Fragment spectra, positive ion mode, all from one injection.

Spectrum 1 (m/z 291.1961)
+++ [above 30% of base peak] at m/z 109.0650 [C7H9O+] / 233.1538 [C15H21O2+ (loss of C3H6O)] / 273.1850 [C18H25O2+ (loss of H2O)] / 291.1958 [precursor].
++ [5-30%] at m/z 81.0699 [C6H9+] / 93.0701 [C7H9+] / 95.0858 [C7H11+] / 107.0858 [C8H11+] / 109.1015 [C8H13+] / 121.1011 [C9H13+] / 123.0805 [C8H11O+] / 135.0803 [C9H11O+] / 145.1010 [C11H13+] / 151.0750 [C9H11O2+].
Annotation: Composition C18H27O3+; not identified further. RT 276 s.

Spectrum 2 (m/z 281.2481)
+++ [above 30% of base peak] at m/z 81.0700 [C6H9+] / 95.0858 [C7H11+] / 107.0858 [C8H11+] / 109.1014 [C8H13+] / 121.1013 [C9H13+] / 123.1169 [C9H15+] / 135.1167 [C10H15+] / 137.1324 [C10H17+] / 149.1325 [C11H17+] / 189.1636 / 245.2264 [C18H29+ (loss of 2 H2O)] / 281.2474 [precursor].
++ [5-30%] at m/z 69.0699 [C5H9+] / 263.2370 [C18H31O+ (loss of H2O)].
Annotation: Composition C18H33O2+; not identified further. RT 278 s.

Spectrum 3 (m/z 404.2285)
+++ [above 30% of base peak] at m/z 74.0965 / 97.0651 [C6H9O+] / 115.0755 [C6H11O2+] / 125.0598 [C7H9O2+] / 169.0859 [C9H13O3+].
++ [5-30%] at m/z 99.0443 [C5H7O2+] / 101.0601 [C5H9O2+] / 109.0650 [C7H9O+] / 111.0443 [C6H7O2+] / 123.0805 [C8H11O+] / 143.0702 [C7H11O3+] / 203.0910 [C9H15O5+] / 387.2022 [C19H31O8+ (loss of NH3)] / 404.2243 [precursor].
Annotation: Composition C19H34NO8+; not identified further. RT 280 s.

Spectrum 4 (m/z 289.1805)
+++ [above 30% of base peak] at m/z 289.1799 [precursor].
++ [5-30%] at m/z 105.0701 [C8H9+] / 143.0856 [C11H11+] / 145.0649 [C10H9O+] / 145.1013 [C11H13+] / 159.1168 [C12H15+] / 187.1115 [C13H15O+] / 205.1222 [C13H17O2+ (loss of C5H8O)] / 229.1589 [C16H21O+ (loss of C2H4O2)] / 231.1382 [C15H19O2+ (loss of C3H6O)] / 241.1588 [C17H21O+ (loss of CH4O2)] / 247.1694 [C16H23O2+ (loss of C2H2O)] / 259.1695 [C17H23O2+ (loss of CH2O)] / 271.1694 [C18H23O2+ (loss of H2O)].
Annotation: Composition C18H25O3+; not identified further. RT 280 s.

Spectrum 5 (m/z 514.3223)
+++ [above 30% of base peak] at m/z 89.0599 [C4H9O2+] / 99.0444 [C5H7O2+] / 133.0859 [C6H13O3+] / 215.1281 [C11H19O4+] / 303.1807.
++ [5-30%] at m/z 81.0700 [C6H9+] / 87.0443 [C4H7O2+] / 99.0807 [C6H11O+] / 130.1590 / 177.1121 [C8H17O4+] / 259.1543 [C13H23O5+] / 347.2069 / 479.2855 [C23H43O10+ (loss of H2O + NH3)] / 497.2952 [C23H45O11+ (loss of NH3)].
Annotation: Composition C23H48NO11+; not identified further. RT 283 s.

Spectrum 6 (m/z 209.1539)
+++ [above 30% of base peak] at m/z 71.0492 [C4H7O+] / 84.9599 / 93.0702 [C7H9+] / 99.0444 [C5H7O2+] / 99.0808 [C6H11O+] / 109.1015 [C8H13+] / 119.0857 [C9H11+ (loss of C4H10O2)] / 123.0806 [C8H11O+ (loss of C5H10O)] / 133.1012 [C10H13+ (loss of C3H8O2)] / 151.1118 [C10H15O+ (loss of C3H6O)] / 153.0910 [C9H13O2+ (loss of C4H8)] / 168.1383 / 173.1325 [C13H17+ (loss of 2 H2O)] / 209.1540 [precursor].
Annotation: Composition C13H21O2+; not identified further. RT 283 s.

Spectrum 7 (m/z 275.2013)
+++ [above 30% of base peak] at m/z 275.2007 [precursor].
++ [5-30%] at m/z 81.0699 [C6H9+] / 93.0702 [C7H9+] / 95.0858 [C7H11+] / 105.0702 [C8H9+] / 107.0858 [C8H11+] / 119.0857 [C9H11+] / 121.1010 [C9H13+] / 133.1012 [C10H13+] / 145.1016 [C11H13+] / 147.1169 [C11H15+] / 157.1015 [C12H13+] / 159.1175 [C12H15+] / 257.1906 [C18H25O+ (loss of H2O)].
Annotation: Composition C18H27O2+; not identified further. Class: Fatty Acyls. RT 283 s.

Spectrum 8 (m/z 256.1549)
+++ [above 30% of base peak] at m/z 111.0443 [C6H7O2+] / 111.0807 [C7H11O+] / 193.1222 [C12H17O2+ (loss of CH5NO2)] / 239.1279 [C13H19O4+ (loss of NH3)].
++ [5-30%] at m/z 109.0651 [C7H9O+] / 121.1013 [C9H13+] / 125.0962 [C8H13O+] / 126.0995 / 221.1174 [C13H17O3+ (loss of H2O + NH3)] / 256.1547 [precursor].
Annotation: C13H22NO4+; most likely C13H18O4 as [M+NH4]+. No structure assigned. RT 284 s.

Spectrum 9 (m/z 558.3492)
+++ [above 30% of base peak] at m/z 89.0599 [C4H9O2+] / 99.0443 [C5H7O2+] / 133.0860 [C6H13O3+] / 215.1281 [C11H19O4+].
++ [5-30%] at m/z 81.0700 [C6H9+] / 87.0443 [C4H7O2+] / 99.0807 [C6H11O+] / 130.1588 / 177.1122 [C8H17O4+] / 259.1550 [C13H23O5+] / 303.1809 [C15H27O6+] / 347.2074 / 391.2321 / 541.3217 [C25H49O12+ (loss of NH3)].
Annotation: C25H52NO12+; most likely C25H48O12 as [M+NH4]+. No structure assigned. RT 287 s.

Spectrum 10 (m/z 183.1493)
+++ [above 30% of base peak] at m/z 72.0808 [C4H10N+].
++ [5-30%] at m/z 57.0701 [C4H9+] / 95.0858 [C7H11+ (loss of C3H8N2O)] / 113.9639 / 123.0805 [C8H11O+ (loss of C2H8N2)] / 131.9742 / 141.9586 / 156.1383 [C9H18NO+ (loss of HCN)] / 159.9691.
+ [below 5%] at m/z 72.9372 / 118.9675.
Annotation: C10H19N2O+; most likely C10H18N2O as [M+H]+. No structure assigned. RT 287 s.

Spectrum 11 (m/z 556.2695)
+++ [above 30% of base peak] at m/z 88.0394 [C3H6NO2+] / 136.0755 [C8H10NO+] / 180.0687 [C6H14NO3S+].
++ [5-30%] at m/z 70.0651 [C4H8N+] / 116.0707 [C5H10NO2+] / 128.1434 [C8H18N+] / 186.1487 [C10H20NO2+] / 349.2122 [C19H29N2O4+] / 538.2570 [C26H40N3O7S+ (loss of H2O)].
+ [below 5%] at m/z 321.2174 [C18H29N2O3+].
Annotation: C26H42N3O8S+; most likely C26H41N3O8S as [M+H]+. No structure assigned. Class: Peptidomimetics. RT 289 s.
Ranked candidates for C26H41N3O8S [M+H]+: CCCCCCCC(NC=O)C(O)C(=O)NC(Cc1ccc(O)cc1)C(=O)N(C)C(CC[S+](C)[O-])C(=O)O (in silico): 0.14 | not listed: 0.86

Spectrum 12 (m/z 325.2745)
+++ [above 30% of base peak] at m/z 69.0700 / 71.0492 / 81.0700 [C6H9+] / 93.0701 [C7H9+] / 95.0858 [C7H11+] / 107.0857 [C8H11+] / 109.1014 [C8H13+] / 121.1013 [C9H13+] / 123.0805 [C8H11O+] / 123.1169 [C9H15+] / 135.1167 [C10H15+] / 147.1168 [C11H15+] / 149.1325 [C11H17+] / 189.1635.
Annotation: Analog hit: FA 20:2 | [M+H]+ | delta +15.9949 | +O. Likely C20H36O3, observed as [M+H]+. The formula is firmer than the structure. RT 289 s.

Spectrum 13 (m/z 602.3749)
+++ [above 30% of base peak] at m/z 89.0599 [C4H9O2+] / 99.0443 [C5H7O2+] / 133.0859 [C6H13O3+].
++ [5-30%] at m/z 73.0285 [C3H5O2+] / 74.0964 / 81.0700 [C6H9+] / 87.0442 [C4H7O2+] / 99.0807 [C6H11O+] / 130.1591 / 177.1121 [C8H17O4+] / 215.1276 [C11H19O4+] / 303.1807 [C15H27O6+] / 347.2066 / 585.3477 [C27H53O13+ (loss of NH3)].
Annotation: C27H56NO13+; most likely C27H52O13 as [M+NH4]+. No structure assigned. RT 290 s.

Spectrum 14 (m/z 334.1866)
+++ [above 30% of base peak] at m/z 95.0858 [C7H11+] / 97.0651 [C6H9O+] / 99.0443 [C5H7O2+] / 101.0600 [C5H9O2+] / 109.0650 [C7H9O+] / 115.0755 [C6H11O2+] / 157.0858 [C8H13O3+] / 169.0857 [C9H13O3+].
++ [5-30%] at m/z 55.0545 [C4H7+] / 111.0805 [C7H11O+] / 113.0599 [C6H9O2+] / 123.0805 [C8H11O+] / 139.0751 [C8H11O2+] / 334.1838 [precursor].
Annotation: Composition C15H28NO7+; not identified further. RT 290 s.

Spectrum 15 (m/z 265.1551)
+++ [above 30% of base peak] at m/z 126.0913 [C7H12NO+] / 265.1551 [precursor].
++ [5-30%] at m/z 81.0699 [C6H9+] / 95.0857 [C7H11+] / 98.0602 [C5H8NO+] / 109.1014 [C8H13+] / 152.0705 [C8H10NO2+] / 180.1016 [C10H14NO2+ (loss of C4H7NO)] / 182.9022.
+ [below 5%] at m/z 69.0699 [C5H9+] / 121.1013 [C9H13+] / 123.1168 [C9H15+] / 135.1168 [C10H15+] / 247.1323.
Annotation: Composition C14H21N2O3+; not identified further. This ion alone may not settle the call. RT 291 s.

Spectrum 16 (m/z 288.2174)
+++ [above 30% of base peak] at m/z 111.0807 [C7H11O+] / 125.0962 [C8H13O+] / 253.1799 [C15H25O3+ (loss of H2O + NH3)].
++ [5-30%] at m/z 83.0493 [C5H7O+] / 85.0649 [C5H9O+] / 93.0702 [C7H9+] / 97.0651 [C6H9O+] / 99.0443 [C5H7O2+] / 99.0808 [C6H11O+] / 155.1069 [C9H15O2+] / 177.1275 [C12H17O+] / 195.1376 [C12H19O2+ (loss of C3H11NO2)] / 217.1589 [C15H21O+ (loss of H9NO3)] / 235.1694 [C15H23O2+ (loss of 2 H2O + NH3)].
Annotation: C15H30NO4+; most likely C15H26O4 as [M+NH4]+. No structure assigned. RT 292 s.

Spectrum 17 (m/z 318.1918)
+++ [above 30% of base peak] at m/z 97.0651 [C6H9O+] / 99.0443 [C5H7O2+] / 101.0600 [C5H9O2+] / 115.0755 [C6H11O2+].
++ [5-30%] at m/z 95.0858 [C7H11+] / 109.0649 [C7H9O+] / 111.0807 [C7H11O+] / 113.0598 [C6H9O2+] / 123.0805 [C8H11O+] / 137.0959 [C9H13O+] / 155.1066 [C9H15O2+] / 157.0860 [C8H13O3+] / 223.1329 [C13H19O3+ (loss of C2H9NO3)] / 301.1640 [C15H25O6+ (loss of NH3)].
Annotation: Composition C15H28NO6+; not identified further. RT 292 s.

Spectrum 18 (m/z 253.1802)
+++ [above 30% of base peak] at m/z 111.0807 [C7H11O+] / 125.0961 [C8H13O+].
++ [5-30%] at m/z 85.0649 [C5H9O+] / 93.0701 [C7H9+] / 99.0443 [C5H7O2+] / 99.0807 [C6H11O+] / 107.0858 [C8H11+] / 123.0805 [C8H11O+] / 177.1272 [C12H17O+ (loss of C3H8O2)] / 193.1222 [C12H17O2+ (loss of C3H8O)] / 195.1377 [C12H19O2+ (loss of C3H6O)] / 217.1586 [C15H21O+ (loss of 2 H2O)] / 235.1693 [C15H23O2+ (loss of H2O)] / 253.1799 [precursor].
Annotation: Composition C15H25O3+; not identified further. Co-elutes with scan 16, which gives this ion as a fragment: possibly formed in the source. RT 292 s.

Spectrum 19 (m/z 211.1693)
+++ [above 30% of base peak] at m/z 99.0443 [C5H7O2+] / 135.1167 [C10H15+ (loss of C3H8O2)] / 211.1689 [precursor].
++ [5-30%] at m/z 71.0492 [C4H7O+] / 95.0857 [C7H11+] / 107.0858 [C8H11+] / 109.1014 [C8H13+] / 113.0963 [C7H13O+ (loss of C6H10O)] / 115.0755 [C6H11O2+ (loss of C7H12)] / 119.0856 / 133.1011 [C10H13+ (loss of C3H10O2)] / 151.1480 [C11H19+ (loss of C2H4O2)] / 175.1480 [C13H19+ (loss of 2 H2O)] / 193.1585 [C13H21O+ (loss of H2O)].
Annotation: Composition C13H23O2+; not identified further. RT 293 s.

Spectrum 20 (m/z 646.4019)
+++ [above 30% of base peak] at m/z 89.0599 [C4H9O2+] / 99.0443 [C5H7O2+] / 133.0859 [C6H13O3+].
++ [5-30%] at m/z 73.0284 [C3H5O2+] / 81.0699 [C6H9+] / 87.0442 [C4H7O2+] / 99.0807 [C6H11O+] / 117.0549 [C5H9O3+] / 130.1593 / 177.1121 [C8H17O4+] / 215.1284 [C11H19O4+] / 347.2062 [C17H31O7+] / 391.2331 / 629.3781.
Annotation: C29H60NO14+; most likely C29H56O14 as [M+NH4]+. No structure assigned. Class: Carboxylic acids and derivatives. RT 293 s.
Ranked candidates for C29H56O14 [M+NH4]+: C#CCOCCOCCOCCOCCOCCOCCOCCOCCOCCOCCOCCOCCOCCO: 0.21 | not listed: 0.79

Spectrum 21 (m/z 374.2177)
+++ [above 30% of base peak] at m/z 74.0965 / 97.0650 [C6H9O+] / 111.0807 [C7H11O+] / 123.0805 [C8H11O+].
++ [5-30%] at m/z 93.0703 [C7H9+] / 99.0443 [C5H7O2+] / 101.0599 [C5H9O2+] / 109.0650 [C7H9O+] / 113.0599 [C6H9O2+] / 115.0754 [C6H11O2+] / 153.0912 [C9H13O2+] / 169.0858 [C9H13O3+] / 213.1123 [C11H17O4+] / 339.1811 [C18H27O6+ (loss of H2O + NH3)].
Annotation: Composition C18H32NO7+; not identified further. RT 294 s.

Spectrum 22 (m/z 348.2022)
+++ [above 30% of base peak] at m/z 95.0858 [C7H11+] / 97.0651 [C6H9O+] / 99.0443 [C5H7O2+] / 101.0600 [C5H9O2+] / 113.0599 [C6H9O2+] / 123.0806 [C8H11O+] / 131.0703 [C6H11O3+].
++ [5-30%] at m/z 55.0545 [C4H7+] / 69.0699 [C5H9+] / 74.0965 / 93.0701 [C7H9+] / 103.0393 [C4H7O3+] / 111.0807 [C7H11O+] / 125.0598 [C7H9O2+].
Annotation: Composition C16H30NO7+; not identified further. RT 294 s.

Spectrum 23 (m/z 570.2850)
+++ [above 30% of base peak] at m/z 74.0964 [C4H12N+] / 88.0393 [C3H6NO2+] / 130.1590 [C8H20N+] / 136.0755 [C8H10NO+] / 180.0686 [C6H14NO3S+].
++ [5-30%] at m/z 70.0653 [C4H8N+] / 89.0599 / 97.0650 [C6H9O+] / 99.0443 [C5H7O2+] / 113.0596 [C6H9O2+] / 133.0861 / 158.1544 [C9H20NO+] / 200.1640 [C11H22NO2+] / 552.2703.
Annotation: C27H44N3O8S+; most likely C27H43N3O8S as [M+H]+. No structure assigned. Class: Peptidomimetics. RT 295 s.

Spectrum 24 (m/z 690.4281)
+++ [above 30% of base peak] at m/z 89.0599 [C4H9O2+] / 99.0443 [C5H7O2+] / 133.0859 [C6H13O3+].
++ [5-30%] at m/z 73.0285 [C3H5O2+] / 81.0700 [C6H9+] / 87.0443 [C4H7O2+] / 99.0806 [C6H11O+] / 117.0549 [C5H9O3+] / 130.1590 / 177.1121 [C8H17O4+] / 187.1328 [C10H19O3+] / 391.2307 / 435.2607 / 673.4028 [C31H61O15+ (loss of NH3)].
Annotation: C31H64NO15+; most likely C31H60O15 as [M+NH4]+. No structure assigned. Class: Organooxygen compounds. RT 295 s.
Ranked candidates for C31H60O15 [M+NH4]+: C#CCOCCOCCOCCOCCOCCOCCOCCOCCOCCOCCOCCOCCOCCOCCO: 0.19 | C=CC(=O)OCCOCCOCCOCCOCCOCCOCCOCCOCCOCCOCCOCCOCCOCC: 0.06 | not listed: 0.75

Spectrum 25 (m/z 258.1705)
+++ [above 30% of base peak] at m/z 111.0807 [C7H11O+] / 113.0599 [C6H9O2+] / 223.1329 [C13H19O3+ (loss of H2O + NH3)] / 241.1434 [C13H21O4+ (loss of NH3)].
++ [5-30%] at m/z 177.1272 [C12H17O+ (loss of CH7NO3)] / 195.1377 [C12H19O2+ (loss of CH5NO2)] / 205.1221 [C13H17O2+ (loss of 2 H2O + NH3)] / 258.1701 [precursor].
Annotation: Composition C13H24NO4+; not identified further. Class: Lactones. RT 296 s.

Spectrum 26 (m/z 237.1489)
+++ [above 30% of base peak] at m/z 237.1485 [precursor].
++ [5-30%] at m/z 159.1168 [C12H15+ (loss of C2H6O3)] / 177.1272 [C12H17O+ (loss of C2H4O2)] / 181.0858 [C10H13O3+ (loss of C4H8)] / 219.1380 [C14H19O2+ (loss of H2O)].
+ [below 5%] at m/z 93.0701 [C7H9+] / 107.0858 [C8H11+] / 109.0650 [C7H9O+] / 121.0648 [C8H9O+] / 135.0804 [C9H11O+] / 137.0594 [C8H9O2+] / 139.0753 [C8H11O2+ (loss of C6H10O)] / 163.0754 [C10H11O2+ (loss of C4H10O)] / 179.1067 [C11H15O2+ (loss of C3H6O)].
Annotation: C14H21O3+; most likely C14H20O3 as [M+H]+. No structure assigned. RT 298 s.

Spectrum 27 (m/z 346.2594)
+++ [above 30% of base peak] at m/z 74.0964 / 127.1118 [C8H15O+] / 193.1585 / 211.1692 [C13H23O2+] / 275.2005 [C18H27O2+ (loss of H9NO3)] / 293.2109 [C18H29O3+ (loss of 2 H2O + NH3)] / 311.2215 [C18H31O4+ (loss of H2O + NH3)].
++ [5-30%] at m/z 97.0650 [C6H9O+] / 99.0442 [C5H7O2+] / 107.0858 [C8H11+] / 109.1014 [C8H13+] / 123.0805 [C8H11O+] / 125.0961 [C8H13O+] / 155.1065 [C9H15O2+].
Annotation: Composition C18H36NO5+; not identified further. RT 298 s.

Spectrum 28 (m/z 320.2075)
+++ [above 30% of base peak] at m/z 85.0649 [C5H9O+] / 95.0858 [C7H11+] / 97.0651 [C6H9O+] / 99.0443 [C5H7O2+] / 101.0601 [C5H9O2+] / 113.0599 [C6H9O2+] / 115.0755 [C6H11O2+] / 123.0805 [C8H11O+].
++ [5-30%] at m/z 55.0545 [C4H7+] / 59.0494 [C3H7O+] / 99.0807 [C6H11O+] / 111.0444 [C6H7O2+] / 125.0962 [C8H13O+] / 195.1015.
Annotation: Composition C15H30NO6+; not identified further. RT 299 s.

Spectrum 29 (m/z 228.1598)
+++ [above 30% of base peak] at m/z 109.0651 [C7H9O+] / 119.9753 / 135.0804 [C9H11O+ (loss of C3H11NO2)] / 163.9648 / 193.1222 [C12H17O2+ (loss of H2O + NH3)] / 211.1328 [C12H19O3+ (loss of NH3)].
++ [5-30%] at m/z 85.0649 [C5H9O+] / 113.0599 [C6H9O2+] / 116.9519 / 147.1170 [C11H15+ (loss of CH7NO3)] / 151.1118 [C10H15O+ (loss of C2H7NO2)] / 163.9406 / 175.1117 [C12H15O+ (loss of 2 H2O + NH3)] / 181.9510.
Annotation: C12H22NO3+; most likely C12H18O3 as [M+NH4]+. No structure assigned. RT 299 s.

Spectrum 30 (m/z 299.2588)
+++ [above 30% of base peak] at m/z 81.0700 [C6H9+] / 95.0858 [C7H11+] / 107.0858 [C8H11+] / 109.1014 [C8H13+] / 121.1013 [C9H13+] / 123.1169 [C9H15+] / 135.1167 [C10H15+] / 137.1324 [C10H17+] / 149.1325 [C11H17+] / 163.1480 [C12H19+] / 189.1637 / 245.2265 [C18H29+ (loss of 3 H2O)] / 263.2371 [C18H31O+ (loss of 2 H2O)] / 281.2475 [C18H33O2+ (loss of H2O)].
Annotation: Composition C18H35O3+; not identified further. RT 300 s.

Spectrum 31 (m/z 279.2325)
+++ [above 30% of base peak] at m/z 81.0700 [C6H9+] / 93.0701 [C7H9+] / 95.0857 [C7H11+] / 107.0858 [C8H11+] / 109.1014 [C8H13+] / 121.1012 [C9H13+] / 123.1168 [C9H15+] / 135.1167 [C10H15+] / 137.1324 [C10H17+] / 149.0233 / 203.1794 [C15H23+ (loss of C3H8O2)] / 243.2111 [C18H27+ (loss of 2 H2O)] / 261.2215 [C18H29O+ (loss of H2O)] / 279.2323 [precursor].
Annotation: Composition C18H31O2+; not identified further. RT 300 s.

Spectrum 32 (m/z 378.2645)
+++ [above 30% of base peak] at m/z 74.0965 [C4H12N+] / 160.0968 [C7H14NO3+] / 219.1745 [C15H23O+].
++ [5-30%] at m/z 85.0650 [C5H9O+] / 95.0858 [C7H11+] / 97.0651 [C6H9O+] / 99.0444 [C5H7O2+] / 101.0602 [C5H9O2+] / 109.0650 [C7H9O+] / 111.0807 [C7H11O+] / 113.0599 [C6H9O2+] / 115.0755 [C6H11O2+] / 123.0805 [C8H11O+] / 157.0863 [C8H13O3+].
Annotation: Composition C22H36NO4+; not identified further. RT 301 s.

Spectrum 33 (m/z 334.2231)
+++ [above 30% of base peak] at m/z 73.0649 [C4H9O+] / 85.0285 [C4H5O2+] / 95.0857 [C7H11+] / 97.0651 [C6H9O+] / 99.0444 [C5H7O2+] / 101.0601 [C5H9O2+] / 111.0807 [C7H11O+] / 113.0599 [C6H9O2+] / 115.0754 [C6H11O2+] / 123.0806 [C8H11O+].
++ [5-30%] at m/z 69.0336 [C4H5O+] / 85.0649 [C5H9O+] / 109.1014 [C8H13+] / 137.0959 [C9H13O+].
Annotation: C16H32NO6+; most likely C16H28O6 as [M+NH4]+. No structure assigned. RT 302 s.

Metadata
Study organism: Cyanobacteria
Acquired on: Q Exactive
Preparation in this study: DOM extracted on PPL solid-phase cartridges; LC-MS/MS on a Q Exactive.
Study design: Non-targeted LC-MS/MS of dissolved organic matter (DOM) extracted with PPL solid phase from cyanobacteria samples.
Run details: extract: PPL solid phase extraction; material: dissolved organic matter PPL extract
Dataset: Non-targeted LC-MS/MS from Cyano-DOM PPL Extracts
